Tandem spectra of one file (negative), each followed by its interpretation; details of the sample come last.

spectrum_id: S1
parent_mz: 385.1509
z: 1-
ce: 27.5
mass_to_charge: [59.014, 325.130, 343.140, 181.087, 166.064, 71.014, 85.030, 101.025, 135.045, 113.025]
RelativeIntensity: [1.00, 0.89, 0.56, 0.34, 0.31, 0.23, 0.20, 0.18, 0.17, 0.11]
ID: Ion formula C18H25O9-; adduct and structure open. Estimated probability 1.00.

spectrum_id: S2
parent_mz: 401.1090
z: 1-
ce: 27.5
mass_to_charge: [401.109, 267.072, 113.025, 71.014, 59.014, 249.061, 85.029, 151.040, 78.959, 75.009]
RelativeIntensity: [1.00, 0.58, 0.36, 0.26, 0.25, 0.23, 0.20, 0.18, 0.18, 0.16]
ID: Ion formula C17H21O11-; adduct and structure open. Class: Organooxygen compounds. Estimated probability 1.00.

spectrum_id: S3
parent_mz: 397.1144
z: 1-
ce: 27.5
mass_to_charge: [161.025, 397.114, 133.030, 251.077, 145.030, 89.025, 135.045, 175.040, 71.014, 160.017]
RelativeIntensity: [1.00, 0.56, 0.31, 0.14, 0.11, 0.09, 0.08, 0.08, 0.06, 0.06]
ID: C18H21O10-; most likely C18H22O10 as [M-H]-. No structure assigned. Estimated probability 0.97.

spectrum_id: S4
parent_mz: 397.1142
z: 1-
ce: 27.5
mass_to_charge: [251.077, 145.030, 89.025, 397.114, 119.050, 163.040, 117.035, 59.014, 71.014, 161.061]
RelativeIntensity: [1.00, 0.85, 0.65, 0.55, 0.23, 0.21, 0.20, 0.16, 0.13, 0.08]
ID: Ion formula C18H21O10-; adduct and structure open. Estimated probability 1.00.

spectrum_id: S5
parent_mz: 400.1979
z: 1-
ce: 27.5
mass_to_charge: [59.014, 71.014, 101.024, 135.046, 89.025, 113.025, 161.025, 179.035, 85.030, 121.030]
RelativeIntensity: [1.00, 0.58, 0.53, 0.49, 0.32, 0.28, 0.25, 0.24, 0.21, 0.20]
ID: Ion formula C19H30NO8-; adduct and structure open. Estimated probability 0.98.

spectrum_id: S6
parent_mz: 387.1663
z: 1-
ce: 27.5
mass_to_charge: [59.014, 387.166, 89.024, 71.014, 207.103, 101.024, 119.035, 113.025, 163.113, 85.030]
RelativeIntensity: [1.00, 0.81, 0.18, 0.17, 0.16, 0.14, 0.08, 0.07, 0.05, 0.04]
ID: C18H27O9-; most likely C18H28O9 as [M-H]-. No structure assigned. Class: Fatty Acyls. Estimated probability 0.99.
Possible structures for C18H28O9 [M-H]- (probability): 0.30 12:4+3O fatty acyl hexoside, O=C(O)CC1CCC(=O)C1CC=CCCOC1OC(CO)C(O)C(O)C1O | 0.07 CC=CC(CC1C(=O)CCC1CC(=O)O)OC1OC(CO)C(O)C(O)C1O | 0.05 beta-Glucopyranosyl-11-hydroxyjasmonic acid, CC(C=CCC1C(=O)CCC1CC(=O)O)OC1OC(CO)C(O)C(O)C1O | 0.04 O=C(O)CC1CCC(=O)C1CC=CCCOC1C(CO)OC(O)C(O)C1O | 0.04 CCC=CCC1C(=O)CC(OC2OC(CO)C(O)C(O)C2O)C1CC(=O)O | 0.50 none of these

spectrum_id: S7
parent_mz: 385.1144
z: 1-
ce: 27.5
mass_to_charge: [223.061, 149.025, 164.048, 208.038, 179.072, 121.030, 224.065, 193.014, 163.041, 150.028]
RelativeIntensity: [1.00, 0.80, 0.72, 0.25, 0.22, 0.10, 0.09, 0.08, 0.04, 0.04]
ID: C17H21O10-; most likely C17H22O10 as [M-H]-. No structure assigned. Estimated probability 0.98.
Possible structures for C17H22O10 [M-H]- (probability): 0.49 Sinapic acid O-glucoside, COc1cc(C=CC(=O)O)cc(OC)c1OC1OC(CO)C(O)C(O)C1O | 0.16 Sinapoylhexoside, COc1cc(C=CC(=O)OC2OC(CO)C(O)C(O)C2O)cc(OC)c1O | 0.35 none of these

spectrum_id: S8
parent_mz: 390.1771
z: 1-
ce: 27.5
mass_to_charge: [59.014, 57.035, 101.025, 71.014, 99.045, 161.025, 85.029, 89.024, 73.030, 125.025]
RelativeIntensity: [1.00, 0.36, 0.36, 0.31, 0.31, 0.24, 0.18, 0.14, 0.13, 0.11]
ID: Best ion formula, uncertain: C17H28NO9-. Estimated probability 0.63.

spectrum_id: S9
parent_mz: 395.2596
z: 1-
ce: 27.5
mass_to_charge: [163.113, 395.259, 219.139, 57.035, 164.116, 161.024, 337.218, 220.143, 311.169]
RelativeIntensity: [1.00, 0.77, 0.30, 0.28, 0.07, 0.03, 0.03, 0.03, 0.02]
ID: C26H35O3-; most likely C26H36O3 as [M-H]-. No structure assigned. Class: Benzene and substituted derivatives. Estimated probability 1.00.

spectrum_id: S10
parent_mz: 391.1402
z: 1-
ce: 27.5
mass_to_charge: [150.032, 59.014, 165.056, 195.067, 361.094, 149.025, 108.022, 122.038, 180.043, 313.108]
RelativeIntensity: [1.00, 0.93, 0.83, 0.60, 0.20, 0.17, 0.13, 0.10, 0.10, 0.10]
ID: Ion formula C20H23O8-; adduct and structure open. Estimated probability 0.94.

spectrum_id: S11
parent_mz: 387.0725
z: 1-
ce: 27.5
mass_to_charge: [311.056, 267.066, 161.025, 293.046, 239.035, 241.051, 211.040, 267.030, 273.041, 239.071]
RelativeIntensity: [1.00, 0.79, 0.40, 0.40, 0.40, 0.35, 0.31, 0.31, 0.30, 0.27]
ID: C19H15O9-; most likely C19H16O9 as [M-H]-. No structure assigned. Estimated probability 0.99.

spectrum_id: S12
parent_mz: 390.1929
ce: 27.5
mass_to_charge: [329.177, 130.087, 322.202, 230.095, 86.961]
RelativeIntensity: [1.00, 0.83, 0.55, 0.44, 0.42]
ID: Unassigned.

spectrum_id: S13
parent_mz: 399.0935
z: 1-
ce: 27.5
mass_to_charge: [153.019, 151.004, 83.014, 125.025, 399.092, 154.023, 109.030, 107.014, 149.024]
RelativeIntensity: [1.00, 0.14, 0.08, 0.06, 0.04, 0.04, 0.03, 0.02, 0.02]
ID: C17H19O11-; most likely C17H20O11 as [M-H]-. No structure assigned. Class: Organooxygen compounds. Estimated probability 0.99.

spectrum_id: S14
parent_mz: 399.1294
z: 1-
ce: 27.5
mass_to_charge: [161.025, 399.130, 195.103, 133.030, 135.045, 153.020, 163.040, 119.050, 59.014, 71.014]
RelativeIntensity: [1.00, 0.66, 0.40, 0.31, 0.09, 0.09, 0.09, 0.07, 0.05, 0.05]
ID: C18H23O10-; most likely C18H24O10 as [M-H]-. No structure assigned. Estimated probability 0.95.

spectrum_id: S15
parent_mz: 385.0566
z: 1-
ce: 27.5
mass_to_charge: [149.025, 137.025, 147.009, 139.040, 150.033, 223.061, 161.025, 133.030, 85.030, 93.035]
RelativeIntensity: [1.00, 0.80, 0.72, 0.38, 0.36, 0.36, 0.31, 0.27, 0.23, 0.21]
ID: C19H13O9-; most likely C19H14O9 as [M-H]-. No structure assigned. Estimated probability 0.98.

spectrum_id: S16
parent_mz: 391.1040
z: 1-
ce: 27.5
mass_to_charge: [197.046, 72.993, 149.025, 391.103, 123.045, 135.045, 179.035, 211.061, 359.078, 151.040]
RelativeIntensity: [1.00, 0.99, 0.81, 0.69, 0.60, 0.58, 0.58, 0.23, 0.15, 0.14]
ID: Best ion formula, uncertain: C19H19O9-. Estimated probability 0.76.

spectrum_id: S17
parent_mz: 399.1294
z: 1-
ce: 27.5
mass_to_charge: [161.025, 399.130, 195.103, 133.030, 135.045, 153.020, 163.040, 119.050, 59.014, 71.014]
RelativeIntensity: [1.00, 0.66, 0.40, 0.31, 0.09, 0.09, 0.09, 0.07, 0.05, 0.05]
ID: C18H23O10-; most likely C18H24O10 as [M-H]-. No structure assigned. Estimated probability 0.95.

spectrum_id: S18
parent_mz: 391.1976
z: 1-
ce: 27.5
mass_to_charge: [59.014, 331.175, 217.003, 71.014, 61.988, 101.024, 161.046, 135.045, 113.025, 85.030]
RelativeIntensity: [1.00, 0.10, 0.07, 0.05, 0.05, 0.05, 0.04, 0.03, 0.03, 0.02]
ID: Ion formula C18H31O9-; adduct and structure open. Class: Fatty Acyls. Estimated probability 1.00.

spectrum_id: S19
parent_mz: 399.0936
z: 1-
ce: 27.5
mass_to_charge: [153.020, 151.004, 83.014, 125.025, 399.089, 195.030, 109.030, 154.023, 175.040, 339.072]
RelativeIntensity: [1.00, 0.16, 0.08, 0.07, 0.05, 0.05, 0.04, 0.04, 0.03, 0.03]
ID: C17H19O11-; most likely C17H20O11 as [M-H]-. No structure assigned. Class: Organooxygen compounds. Estimated probability 0.99.

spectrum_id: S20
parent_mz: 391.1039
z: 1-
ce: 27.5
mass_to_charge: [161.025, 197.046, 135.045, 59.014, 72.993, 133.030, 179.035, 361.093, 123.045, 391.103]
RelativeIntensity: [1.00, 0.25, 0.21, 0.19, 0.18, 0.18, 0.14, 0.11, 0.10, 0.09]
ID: C19H19O9-; most likely C19H20O9 as [M-H]-. No structure assigned. Estimated probability 0.81.

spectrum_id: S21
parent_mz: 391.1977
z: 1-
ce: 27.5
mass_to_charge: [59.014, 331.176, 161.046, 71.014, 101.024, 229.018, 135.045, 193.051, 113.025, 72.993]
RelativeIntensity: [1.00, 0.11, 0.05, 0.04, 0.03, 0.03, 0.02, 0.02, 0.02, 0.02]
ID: Ion formula C18H31O9-; adduct and structure open. Class: Fatty Acyls. Estimated probability 1.00.

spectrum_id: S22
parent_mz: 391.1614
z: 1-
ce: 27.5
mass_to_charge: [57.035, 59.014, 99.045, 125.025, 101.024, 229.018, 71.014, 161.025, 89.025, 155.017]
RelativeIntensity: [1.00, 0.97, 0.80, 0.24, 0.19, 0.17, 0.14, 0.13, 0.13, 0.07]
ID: C17H27O10-; most likely C17H28O10 as [M-H]-. No structure assigned. Class: Saccharolipids. Estimated probability 0.98.
Possible structures for C17H28O10 [M-H]- (probability): 0.08 CC(C)=CCOC1OC(COC(=O)CC(C)(O)CC(=O)O)C(O)C(O)C1O (in silico) | 0.07 C=CC(C)(C)OC1OC(COC(=O)CC(C)(O)CC(=O)O)C(O)C(O)C1O (in silico) | 0.85 none of these

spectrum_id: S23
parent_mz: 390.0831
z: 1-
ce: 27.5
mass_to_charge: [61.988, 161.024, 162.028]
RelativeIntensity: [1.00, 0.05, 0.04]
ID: The ion is best explained as C18H16NO9-.

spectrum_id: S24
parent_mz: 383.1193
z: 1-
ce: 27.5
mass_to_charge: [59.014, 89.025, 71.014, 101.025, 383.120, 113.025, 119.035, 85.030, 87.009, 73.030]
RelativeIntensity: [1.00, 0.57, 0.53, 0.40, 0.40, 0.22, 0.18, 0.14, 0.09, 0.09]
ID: C14H23O12-; most likely C14H24O12 as [M-H]-. No structure assigned. Estimated probability 0.99.

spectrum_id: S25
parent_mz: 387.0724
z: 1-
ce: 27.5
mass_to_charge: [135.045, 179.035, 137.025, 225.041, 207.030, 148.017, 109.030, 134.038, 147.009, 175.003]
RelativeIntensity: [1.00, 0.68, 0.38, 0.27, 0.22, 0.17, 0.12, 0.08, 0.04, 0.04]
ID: Ion formula C19H15O9-; adduct and structure open. Estimated probability 0.97.

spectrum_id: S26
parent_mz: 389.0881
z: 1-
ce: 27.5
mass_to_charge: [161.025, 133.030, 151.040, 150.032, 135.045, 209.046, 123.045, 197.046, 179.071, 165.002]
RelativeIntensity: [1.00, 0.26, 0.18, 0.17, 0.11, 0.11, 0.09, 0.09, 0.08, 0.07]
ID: Ion formula C19H17O9-; adduct and structure open. Class: Cinnamic acids and derivatives. Estimated probability 1.00.

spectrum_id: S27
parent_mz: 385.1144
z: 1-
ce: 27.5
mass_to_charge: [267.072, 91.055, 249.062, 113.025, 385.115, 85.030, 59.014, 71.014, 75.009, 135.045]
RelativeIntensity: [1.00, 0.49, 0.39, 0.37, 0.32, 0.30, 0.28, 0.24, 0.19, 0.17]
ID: C17H21O10-; most likely C17H22O10 as [M-H]-. No structure assigned. Class: Organooxygen compounds. Estimated probability 1.00.
Possible structures for C17H22O10 [M-H]- (probability): 0.12 O=C(Cc1ccccc1)OCC(O)COC1OC(C(=O)O)C(O)C(O)C1O (in silico) | 0.03 O=C(Cc1ccccc1)OCC(CO)OC1OC(C(=O)O)C(O)C(O)C1O (in silico) | 0.85 none of these

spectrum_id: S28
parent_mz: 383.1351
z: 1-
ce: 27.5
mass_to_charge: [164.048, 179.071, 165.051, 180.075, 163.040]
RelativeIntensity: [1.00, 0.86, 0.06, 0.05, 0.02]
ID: C18H23O9-; most likely C18H24O9 as [M-H]-. No structure assigned. Estimated probability 0.97.

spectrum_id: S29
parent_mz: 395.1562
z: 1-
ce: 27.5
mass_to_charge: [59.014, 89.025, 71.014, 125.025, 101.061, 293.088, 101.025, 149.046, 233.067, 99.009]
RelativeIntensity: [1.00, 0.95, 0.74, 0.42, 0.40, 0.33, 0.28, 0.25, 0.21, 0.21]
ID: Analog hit: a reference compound | CC(C)=CCc1cc(OC2OC(COC3OCC(O)(CO)C3O)C(O)C(O)C2O)ccc1O | [M-H]- | delta -76.0313 | -C6H4. Ion C16H27O11-, neutral C16H28O11. The formula is firmer than the structure.

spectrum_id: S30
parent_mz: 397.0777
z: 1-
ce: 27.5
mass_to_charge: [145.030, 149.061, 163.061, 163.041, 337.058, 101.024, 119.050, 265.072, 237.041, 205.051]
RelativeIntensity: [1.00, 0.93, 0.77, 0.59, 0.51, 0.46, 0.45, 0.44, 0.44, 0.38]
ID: Best ion formula, uncertain: C17H17O11-. Estimated probability 0.90.

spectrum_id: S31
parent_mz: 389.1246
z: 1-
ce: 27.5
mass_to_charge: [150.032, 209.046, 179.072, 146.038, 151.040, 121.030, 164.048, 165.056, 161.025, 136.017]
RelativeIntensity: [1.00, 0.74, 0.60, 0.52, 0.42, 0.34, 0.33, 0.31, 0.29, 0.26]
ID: Ion formula C20H21O8-; adduct and structure open. Estimated probability 1.00.

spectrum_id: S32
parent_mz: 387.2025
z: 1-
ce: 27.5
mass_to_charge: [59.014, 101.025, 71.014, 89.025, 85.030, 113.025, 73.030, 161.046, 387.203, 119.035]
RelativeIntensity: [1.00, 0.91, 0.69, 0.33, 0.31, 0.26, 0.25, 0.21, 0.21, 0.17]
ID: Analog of 2-(6-hydroxy-2,6-dimethylocta-2,7-dienoxy)-6-(hydroxymethyl)oxane-3,4,5-triol (C=CC(C)(O)CCC=C(C)COC1OC(CO)C(O)C(O)C1O); mass difference +56.0262, +C3H4O. Likely C19H32O8, observed as [M-H]-. The formula is firmer than the structure.

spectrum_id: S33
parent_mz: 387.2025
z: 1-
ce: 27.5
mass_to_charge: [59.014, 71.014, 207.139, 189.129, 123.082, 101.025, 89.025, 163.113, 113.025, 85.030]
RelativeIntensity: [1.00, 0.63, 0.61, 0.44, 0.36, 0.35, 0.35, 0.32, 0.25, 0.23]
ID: C19H31O8-; most likely C19H32O8 as [M-H]-. No structure assigned. Estimated probability 0.99.

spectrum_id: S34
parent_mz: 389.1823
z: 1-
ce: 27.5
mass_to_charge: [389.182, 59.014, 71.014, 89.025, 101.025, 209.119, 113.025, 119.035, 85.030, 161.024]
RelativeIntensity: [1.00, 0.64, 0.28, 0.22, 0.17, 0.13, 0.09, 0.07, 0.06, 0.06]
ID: C18H29O9-; most likely C18H30O9 as [M-H]-. No structure assigned. Class: Fatty Acyls. Estimated probability 0.97.

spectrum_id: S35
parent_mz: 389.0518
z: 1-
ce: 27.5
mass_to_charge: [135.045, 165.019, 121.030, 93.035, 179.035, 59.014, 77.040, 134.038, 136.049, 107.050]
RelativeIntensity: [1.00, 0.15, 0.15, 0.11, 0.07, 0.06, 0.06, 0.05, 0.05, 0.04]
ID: Formula C18H14O10 ([M-H]-), rings plus double bonds: 12. No structure assigned.

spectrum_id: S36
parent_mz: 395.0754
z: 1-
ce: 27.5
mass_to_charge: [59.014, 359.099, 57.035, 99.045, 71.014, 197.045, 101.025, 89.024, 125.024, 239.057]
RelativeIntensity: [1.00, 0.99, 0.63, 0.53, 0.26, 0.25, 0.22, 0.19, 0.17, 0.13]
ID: C15H20ClO10-; most likely C15H20O10 as [M+Cl]-. No structure assigned. Estimated probability 0.91.
Possible structures for C15H20O10 [M+Cl]- (probability): 0.13 COc1cc(C(=O)OCC2OC(O)C(O)C(O)C2O)cc(OC)c1O | 0.87 none of these

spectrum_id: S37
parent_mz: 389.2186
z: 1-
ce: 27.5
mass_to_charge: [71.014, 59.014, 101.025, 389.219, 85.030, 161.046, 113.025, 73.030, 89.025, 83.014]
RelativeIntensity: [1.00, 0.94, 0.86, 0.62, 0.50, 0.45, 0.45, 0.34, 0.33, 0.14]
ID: C19H33O8-; most likely C19H34O8 as [M-H]-. No structure assigned. Class: Prenol lipids. Estimated probability 0.98.

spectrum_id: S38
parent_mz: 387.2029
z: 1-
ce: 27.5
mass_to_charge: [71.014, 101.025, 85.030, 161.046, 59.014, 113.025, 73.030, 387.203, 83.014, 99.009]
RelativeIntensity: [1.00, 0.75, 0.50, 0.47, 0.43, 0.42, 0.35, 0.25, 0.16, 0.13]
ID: Level 3: related to the [M-H]- ion of a known compound, CC(O)C=CC1C(C)C(OC2OC(CO)C(O)C(O)C2O)C(O)CC1(C)C, with -H2 (-2.0157 Da). That gives C19H32O8 ([M-H]-).
